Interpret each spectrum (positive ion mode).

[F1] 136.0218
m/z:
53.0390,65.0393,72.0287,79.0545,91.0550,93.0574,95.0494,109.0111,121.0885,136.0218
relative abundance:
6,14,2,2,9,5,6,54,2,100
Composition C7H6NS+; not identified further. Likely class: Benzothiazoles. (p = 1.00). Retention time: 1401 s.
Peaks: 136.0218: C7H6NS+ (precursor); 109.0111: C6H5S+; 65.0393: C5H5+

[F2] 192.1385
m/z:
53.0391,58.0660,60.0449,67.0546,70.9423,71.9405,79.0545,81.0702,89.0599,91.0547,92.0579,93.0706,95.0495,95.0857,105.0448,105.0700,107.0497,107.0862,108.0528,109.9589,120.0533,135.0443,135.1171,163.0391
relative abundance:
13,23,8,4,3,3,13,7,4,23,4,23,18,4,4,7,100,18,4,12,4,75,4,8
Composition C12H18NO+; not identified further. (p = 0.98). Retention time: 1400 s.
Peaks: 107.0862: C8H11+; 107.0497: C7H7O+; 105.0700: C8H9+; 95.0495: C6H7O+; 93.0706: C7H9+; 91.0547: C7H7+; 81.0702: C6H9+; 79.0545: C6H7+; 60.0449: C2H6NO+; 58.0660: C3H8N+; 53.0391: C4H5+

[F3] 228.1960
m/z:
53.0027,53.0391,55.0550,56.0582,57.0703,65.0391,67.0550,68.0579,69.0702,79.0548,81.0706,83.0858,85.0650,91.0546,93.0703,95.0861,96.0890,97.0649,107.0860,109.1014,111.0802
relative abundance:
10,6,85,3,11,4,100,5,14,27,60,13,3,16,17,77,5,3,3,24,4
Composition C13H26NO2+; not identified further. (p = 1.00). Retention time: 1397 s.
Peaks: 109.1014: C8H13+; 95.0861: C7H11+; 93.0703: C7H9+; 91.0546: C7H7+; 83.0858: C6H11+; 81.0706: C6H9+; 79.0548: C6H7+; 69.0702: C5H9+; 67.0550: C5H7+; 65.0391: C5H5+; 57.0703: C4H9+; 55.0550: C4H7+; 53.0391: C4H5+; 53.0027: C3HO+

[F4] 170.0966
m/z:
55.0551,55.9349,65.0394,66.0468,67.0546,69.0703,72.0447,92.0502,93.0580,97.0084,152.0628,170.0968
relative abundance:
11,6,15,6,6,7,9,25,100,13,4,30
Composition C12H12N+; not identified further. Likely class: Benzene and substituted derivatives. (p = 1.00). Retention time: 1432 s.
Peaks: 170.0968: C12H12N+ (precursor); 93.0580: C6H7N+•; 92.0502: C6H6N+; 67.0546: C5H7+; 65.0394: C5H5+; 55.0551: C4H7+

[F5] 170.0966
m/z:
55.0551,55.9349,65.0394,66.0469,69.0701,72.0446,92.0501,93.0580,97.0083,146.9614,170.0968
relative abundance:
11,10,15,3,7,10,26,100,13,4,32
Composition C12H12N+; not identified further. Likely class: Benzene and substituted derivatives. (p = 1.00). Retention time: 1421 s.
Peaks: 170.0968: C12H12N+ (precursor); 93.0580: C6H7N+•; 92.0501: C6H6N+; 65.0394: C5H5+; 55.0551: C4H7+

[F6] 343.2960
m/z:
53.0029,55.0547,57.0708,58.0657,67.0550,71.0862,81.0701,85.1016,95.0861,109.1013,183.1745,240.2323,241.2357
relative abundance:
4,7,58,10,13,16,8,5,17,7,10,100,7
Putatively Lauramidopropyl betaine (C19H38N2O3, [M+H]+): O=C([O-])C[N+](C)(C)CCCNC(=O)CCCCCCCCCCC Chain, branch and double-bond positions are not determined. Compound class: Organic acids and derivatives > Carboxylic acids and derivatives. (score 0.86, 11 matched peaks). Retention time: 1398 s.
Peaks: 240.2323: C15H30NO+; 183.1745: C12H23O+; 109.1013: C8H13+; 95.0861: C7H11+; 85.1016: C6H13+; 81.0701: C6H9+; 71.0862: C5H11+; 67.0550: C5H7+; 58.0657: C3H8N+; 57.0708: C4H9+

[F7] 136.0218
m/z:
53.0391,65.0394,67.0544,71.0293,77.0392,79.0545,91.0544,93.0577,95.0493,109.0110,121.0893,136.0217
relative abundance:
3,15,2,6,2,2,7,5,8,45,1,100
Composition C7H6NS+; not identified further. Likely class: Benzothiazoles. (p = 1.00). Retention time: 1412 s.
Peaks: 136.0217: C7H6NS+ (precursor); 109.0110: C6H5S+; 77.0392: C6H5+; 65.0394: C5H5+

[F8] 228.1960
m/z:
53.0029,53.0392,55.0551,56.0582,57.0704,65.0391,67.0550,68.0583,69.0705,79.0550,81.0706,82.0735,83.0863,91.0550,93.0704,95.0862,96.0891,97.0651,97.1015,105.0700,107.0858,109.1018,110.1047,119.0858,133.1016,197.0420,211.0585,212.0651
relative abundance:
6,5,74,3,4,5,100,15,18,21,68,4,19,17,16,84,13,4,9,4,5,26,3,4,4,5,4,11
Composition C13H26NO2+; not identified further. (p = 1.00). Retention time: 1408 s.
Peaks: 119.0858: C9H11+; 109.1018: C8H13+; 107.0858: C8H11+; 97.1015: C7H13+; 95.0862: C7H11+; 93.0704: C7H9+; 91.0550: C7H7+; 83.0863: C6H11+; 81.0706: C6H9+; 79.0550: C6H7+; 69.0705: C5H9+; 67.0550: C5H7+; 65.0391: C5H5+; 55.0551: C4H7+; 53.0392: C4H5+; 53.0029: C3HO+

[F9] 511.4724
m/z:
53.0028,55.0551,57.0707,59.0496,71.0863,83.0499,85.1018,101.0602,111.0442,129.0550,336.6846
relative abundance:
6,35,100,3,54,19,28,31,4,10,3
Composition C32H63O4+; not identified further. Likely class: Fatty Acyls. (p = 0.98). Retention time: 1398 s.
Peaks: 129.0550: C6H9O3+; 111.0442: C6H7O2+; 101.0602: C5H9O2+; 85.1018: C6H13+; 83.0499: C5H7O+; 71.0863: C5H11+; 57.0707: C4H9+; 55.0551: C4H7+; 53.0028: C3HO+

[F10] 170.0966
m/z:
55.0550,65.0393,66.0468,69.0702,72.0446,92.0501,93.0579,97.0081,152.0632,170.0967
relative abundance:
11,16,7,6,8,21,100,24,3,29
Composition C12H12N+; not identified further. Likely class: Benzene and substituted derivatives. (p = 1.00). Retention time: 1411 s.
Peaks: 170.0967: C12H12N+ (precursor); 93.0579: C6H7N+•; 92.0501: C6H6N+; 65.0393: C5H5+; 55.0550: C4H7+

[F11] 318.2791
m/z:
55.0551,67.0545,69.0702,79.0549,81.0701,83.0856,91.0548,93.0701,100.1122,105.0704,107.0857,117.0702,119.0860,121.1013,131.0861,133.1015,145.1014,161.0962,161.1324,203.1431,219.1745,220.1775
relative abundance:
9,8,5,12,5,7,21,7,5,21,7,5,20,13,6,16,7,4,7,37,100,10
Composition C21H36NO+; not identified further. Likely class: Benzene and substituted derivatives. (p = 1.00). Retention time: 1396 s.
Peaks: 219.1745: C15H23O+; 203.1431: C14H19O+; 161.1324: C12H17+; 161.0962: C11H13O+; 145.1014: C11H13+; 133.1015: C10H13+; 131.0861: C10H11+; 121.1013: C9H13+; 119.0860: C9H11+; 117.0702: C9H9+; 107.0857: C8H11+; 105.0704: C8H9+; 100.1122: C6H14N+; 93.0701: C7H9+; 91.0548: C7H7+; 83.0856: C6H11+; 81.0701: C6H9+; 79.0549: C6H7+; 69.0702: C5H9+; 67.0545: C5H7+; 55.0551: C4H7+

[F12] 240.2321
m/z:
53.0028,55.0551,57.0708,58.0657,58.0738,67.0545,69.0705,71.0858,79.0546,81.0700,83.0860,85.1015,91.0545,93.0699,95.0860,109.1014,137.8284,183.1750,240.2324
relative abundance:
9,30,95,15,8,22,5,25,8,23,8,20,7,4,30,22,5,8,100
Composition C15H30NO+; not identified further. (p = 1.00). Retention time: 1399 s.
Peaks: 240.2324: C15H30NO+ (precursor); 183.1750: C12H23O+; 109.1014: C8H13+; 95.0860: C7H11+; 93.0699: C7H9+; 91.0545: C7H7+; 85.1015: C6H13+; 83.0860: C6H11+; 81.0700: C6H9+; 79.0546: C6H7+; 71.0858: C5H11+; 69.0705: C5H9+; 67.0545: C5H7+; 58.0657: C3H8N+; 57.0708: C4H9+; 55.0551: C4H7+; 53.0028: C3HO+
Structure candidates for C15H31NO2 [M+H-H2O]+, most likely first: Lauric isopropanolamide, CCCCCCCCCCCC(=O)NCC(C)O: 0.15; N-(3-hydroxypropyl)dodecanamide, CCCCCCCCCCCC(=O)NCCCO: 0.08; none of these: 0.77

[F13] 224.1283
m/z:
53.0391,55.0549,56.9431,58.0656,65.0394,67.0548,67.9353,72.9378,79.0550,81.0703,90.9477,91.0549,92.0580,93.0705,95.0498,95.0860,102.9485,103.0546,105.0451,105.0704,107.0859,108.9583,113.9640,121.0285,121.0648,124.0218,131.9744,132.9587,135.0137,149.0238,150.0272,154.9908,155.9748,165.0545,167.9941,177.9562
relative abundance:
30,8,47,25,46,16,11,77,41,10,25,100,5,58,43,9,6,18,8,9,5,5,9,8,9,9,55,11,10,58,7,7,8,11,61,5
Composition C12H18NO3+; not identified further. (p = 0.97). Retention time: 1401 s.
Peaks: 165.0545: C9H9O3+; 121.0648: C8H9O+; 121.0285: C7H5O2+; 107.0859: C8H11+; 105.0704: C8H9+; 103.0546: C8H7+; 95.0860: C7H11+; 95.0498: C6H7O+; 93.0705: C7H9+; 91.0549: C7H7+; 81.0703: C6H9+; 79.0550: C6H7+; 67.0548: C5H7+; 65.0394: C5H5+; 58.0656: C3H8N+; 55.0549: C4H7+; 53.0391: C4H5+

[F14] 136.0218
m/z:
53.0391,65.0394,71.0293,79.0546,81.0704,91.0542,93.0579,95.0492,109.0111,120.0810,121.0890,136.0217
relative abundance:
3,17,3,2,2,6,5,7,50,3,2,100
Composition C7H6NS+; not identified further. Likely class: Benzothiazoles. (p = 1.00). Retention time: 1422 s.
Peaks: 136.0217: C7H6NS+ (precursor); 109.0111: C6H5S+; 65.0394: C5H5+

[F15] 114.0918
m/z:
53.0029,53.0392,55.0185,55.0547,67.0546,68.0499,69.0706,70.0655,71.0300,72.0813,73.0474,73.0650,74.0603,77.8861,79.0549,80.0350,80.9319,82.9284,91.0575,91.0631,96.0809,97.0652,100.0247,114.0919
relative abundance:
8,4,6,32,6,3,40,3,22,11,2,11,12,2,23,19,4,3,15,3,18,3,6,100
C6H12NO+; most likely C6H11NO as [M+H]+. No structure assigned. Likely class: Organooxygen compounds. (p = 0.91). Retention time: 1408 s.
Peaks: 114.0919: C6H12NO+ (precursor); 97.0652: C6H9O+; 96.0809: C6H10N+; 79.0549: C6H7+; 74.0603: C3H8NO+; 73.0650: C4H9O+; 72.0813: C4H10N+; 70.0655: C4H8N+; 69.0706: C5H9+; 68.0499: C4H6N+; 67.0546: C5H7+; 55.0547: C4H7+; 55.0185: C3H3O+; 53.0392: C4H5+; 53.0029: C3HO+
Structure candidates for C6H11NO [M+H]+, most likely first: Caprolactam, OC1=NCCCCC1: 0.41; 3-hydroxyhexanenitrile, CCCC(O)CC#N: 0.04; none of these: 0.55

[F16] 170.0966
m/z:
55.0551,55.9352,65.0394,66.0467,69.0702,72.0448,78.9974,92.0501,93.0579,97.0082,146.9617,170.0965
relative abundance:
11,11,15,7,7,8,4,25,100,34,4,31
Composition C12H12N+; not identified further. Likely class: Benzene and substituted derivatives. (p = 1.00). Retention time: 1400 s.
Peaks: 170.0965: C12H12N+ (precursor); 93.0579: C6H7N+•; 92.0501: C6H6N+; 65.0394: C5H5+; 55.0551: C4H7+

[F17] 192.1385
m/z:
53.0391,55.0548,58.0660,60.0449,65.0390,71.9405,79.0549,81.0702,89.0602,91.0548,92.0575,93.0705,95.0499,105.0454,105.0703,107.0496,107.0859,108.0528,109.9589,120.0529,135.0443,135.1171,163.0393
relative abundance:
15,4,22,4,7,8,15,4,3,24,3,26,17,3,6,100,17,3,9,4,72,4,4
Composition C12H18NO+; not identified further. (p = 0.98). Retention time: 1401 s.
Peaks: 135.1171: C10H15+; 107.0859: C8H11+; 107.0496: C7H7O+; 105.0703: C8H9+; 95.0499: C6H7O+; 93.0705: C7H9+; 91.0548: C7H7+; 79.0549: C6H7+; 65.0390: C5H5+; 58.0660: C3H8N+; 55.0548: C4H7+; 53.0391: C4H5+

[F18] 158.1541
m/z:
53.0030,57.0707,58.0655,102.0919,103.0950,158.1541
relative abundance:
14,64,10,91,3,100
C9H20NO+; most likely C9H19NO as [M+H]+. No structure assigned. (p = 0.94). Retention time: 1409 s.
Peaks: 158.1541: C9H20NO+ (precursor); 102.0919: C5H12NO+; 58.0655: C3H8N+; 57.0707: C4H9+

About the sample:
Mass spectrometer: Thermo-Fisher Q-Orbitrap MS/MS
Study design: Non-targeted UHPLC-Q-Exactive screening of pyrrolizidine alkaloids in Chinese medicinal plants. Runs are plant extracts.
Preparation in this study: UHPLC-Q-Exactive Orbitrap MS/MS of Chinese medicine extracts.
Project: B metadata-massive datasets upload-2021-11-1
